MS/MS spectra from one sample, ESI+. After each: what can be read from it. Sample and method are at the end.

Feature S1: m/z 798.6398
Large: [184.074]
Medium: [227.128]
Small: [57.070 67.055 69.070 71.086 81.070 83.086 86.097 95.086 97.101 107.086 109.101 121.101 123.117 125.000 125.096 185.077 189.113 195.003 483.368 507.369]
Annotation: Level 3: PC O-38:3 | C46H88NO7P | [M+H]+. Only the total of carbons and double bonds is known. Eluted at 7.5 min.
Fragment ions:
57.070 C4H9+
67.055 C5H7+
69.070 C5H9+
71.086 C5H11+
81.070 C6H9+
83.086 C6H11+
86.097 C5H12N+
95.086 C7H11+
97.101 C7H13+
107.086 C8H11+
109.101 C8H13+
123.117 C9H15+
125.000 C2H6O4P+
184.074 C5H15NO4P+
189.113 C9H17O4+
227.128 C12H19O4+

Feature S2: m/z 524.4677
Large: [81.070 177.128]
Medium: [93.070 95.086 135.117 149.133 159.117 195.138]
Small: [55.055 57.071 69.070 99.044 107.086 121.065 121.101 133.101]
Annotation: Level 4: C32H62NO4+. Eluted at 7.1 min.
Fragment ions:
55.055 C4H7+
57.071 C4H9+
69.070 C5H9+
81.070 C6H9+
93.070 C7H9+
95.086 C7H11+
99.044 C5H7O2+
107.086 C8H11+
121.065 C8H9O+
135.117 C10H15+
149.133 C11H17+
159.117 C12H15+
177.128 C12H17O+
195.138 C12H19O2+

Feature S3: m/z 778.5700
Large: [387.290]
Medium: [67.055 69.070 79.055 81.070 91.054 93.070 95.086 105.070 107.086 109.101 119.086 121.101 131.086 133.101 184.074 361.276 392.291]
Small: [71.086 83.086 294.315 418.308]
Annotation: C45H81NO7P+; most likely C45H80NO7P as [M+H]+. No structure assigned. Estimated probability 0.97. Eluted at 7.7 min.
Fragment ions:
67.055 C5H7+
69.070 C5H9+
71.086 C5H11+
79.055 C6H7+
81.070 C6H9+
83.086 C6H11+
91.054 C7H7+
93.070 C7H9+
95.086 C7H11+
105.070 C8H9+
107.086 C8H11+
109.101 C8H13+
119.086 C9H11+
131.086 C10H11+
184.074 C5H15NO4P+
294.315 C20H40N+
361.276 C23H37O3+
387.290 C25H39O3+
392.291 C20H43NO4P+
418.308 C22H45NO4P+

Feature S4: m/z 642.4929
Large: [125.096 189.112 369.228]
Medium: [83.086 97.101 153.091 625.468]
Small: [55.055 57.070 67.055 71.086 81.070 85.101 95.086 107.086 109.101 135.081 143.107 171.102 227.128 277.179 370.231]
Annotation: C36H68NO8+; most likely C36H64O8 as [M+NH4]+. No structure assigned. This ion alone may not settle the call. Estimated probability 0.71. Eluted at 6.8 min.
Fragment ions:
55.055 C4H7+
57.070 C4H9+
67.055 C5H7+
71.086 C5H11+
81.070 C6H9+
83.086 C6H11+
85.101 C6H13+
95.086 C7H11+
97.101 C7H13+
107.086 C8H11+
109.101 C8H13+
143.107 C8H15O2+
153.091 C9H13O2+
171.102 C9H15O3+
189.112 C9H17O4+
227.128 C12H19O4+
277.179 C17H25O3+
369.228 C20H33O6+
625.468 C36H65O8+

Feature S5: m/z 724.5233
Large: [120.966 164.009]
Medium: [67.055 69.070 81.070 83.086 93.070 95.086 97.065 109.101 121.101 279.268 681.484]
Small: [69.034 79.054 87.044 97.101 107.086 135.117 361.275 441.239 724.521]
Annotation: C39H76NNaO7P+; most likely C39H76NO7P as [M+Na]+. No structure assigned. Likely class: Glycerophospholipids. Estimated probability 0.90. Eluted at 7.7 min.
Fragment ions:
67.055 C5H7+
69.034 C4H5O+
69.070 C5H9+
79.054 C6H7+
81.070 C6H9+
83.086 C6H11+
87.044 C4H7O2+
93.070 C7H9+
95.086 C7H11+
97.065 C6H9O+
97.101 C7H13+
107.086 C8H11+
109.101 C8H13+
135.117 C10H15+
164.009 C2H8NNaO4P+
279.268 C19H35O+
361.275 C23H37O3+
441.239 C21H39NaO6P+
681.484 C37H71NaO7P+
724.521 C39H76NNaO7P+ precursor

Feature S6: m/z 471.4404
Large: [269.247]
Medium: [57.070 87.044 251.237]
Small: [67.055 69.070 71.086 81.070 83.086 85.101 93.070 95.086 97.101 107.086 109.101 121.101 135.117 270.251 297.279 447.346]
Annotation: C29H59O4+ fits the precursor and fragments; [M+H]+ of C29H58O4. Structure not assigned. Eluted at 6.8 min.
Fragment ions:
57.070 C4H9+
67.055 C5H7+
69.070 C5H9+
71.086 C5H11+
81.070 C6H9+
83.086 C6H11+
85.101 C6H13+
87.044 C4H7O2+
93.070 C7H9+
95.086 C7H11+
97.101 C7H13+
107.086 C8H11+
109.101 C8H13+
135.117 C10H15+
251.237 C17H31O+
269.247 C17H33O2+
297.279 C19H37O2+

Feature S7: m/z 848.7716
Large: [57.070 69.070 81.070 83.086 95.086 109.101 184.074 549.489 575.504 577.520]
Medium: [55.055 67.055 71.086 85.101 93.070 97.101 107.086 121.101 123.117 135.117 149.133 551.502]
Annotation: The ion is best explained as C53H102NO6+. Eluted at 7.4 min.
Fragment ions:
55.055 C4H7+
57.070 C4H9+
67.055 C5H7+
69.070 C5H9+
71.086 C5H11+
81.070 C6H9+
83.086 C6H11+
85.101 C6H13+
93.070 C7H9+
95.086 C7H11+
97.101 C7H13+
107.086 C8H11+
109.101 C8H13+
123.117 C9H15+
135.117 C10H15+
149.133 C11H17+
184.074 C9H12O4+•
549.489 C35H65O4+
551.502 C35H67O4+
575.504 C37H67O4+
577.520 C37H69O4+

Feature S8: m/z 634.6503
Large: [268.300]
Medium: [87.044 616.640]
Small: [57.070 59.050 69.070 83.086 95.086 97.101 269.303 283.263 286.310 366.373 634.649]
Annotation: Composition C42H84NO2+; not identified further. Estimated probability 1.00. Eluted at 7.6 min.
Fragment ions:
57.070 C4H9+
59.050 C3H7O+
69.070 C5H9+
83.086 C6H11+
87.044 C4H7O2+
95.086 C7H11+
97.101 C7H13+
268.300 C18H38N+
283.263 C18H35O2+
286.310 C18H40NO+
366.373 C24H48NO+
616.640 C42H82NO+
634.649 C42H84NO2+ precursor

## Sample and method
Sample origin: Homo sapiens
MS platform: Q Exactive
Study design: Metabolomics of human urine, feces and swabs of skin, oral, nasal, anal and vaginal sites from women living along an urbanization gradient, from jungle villages to the city. The design compares rural and urban living within each body site.
Extract: ethanol-water (9:1)
Clinical group: healthy
Method: C18 positive ESI, Q Exactive
Material: oral cavity
Data set: Amerindians UrbanizationGradient
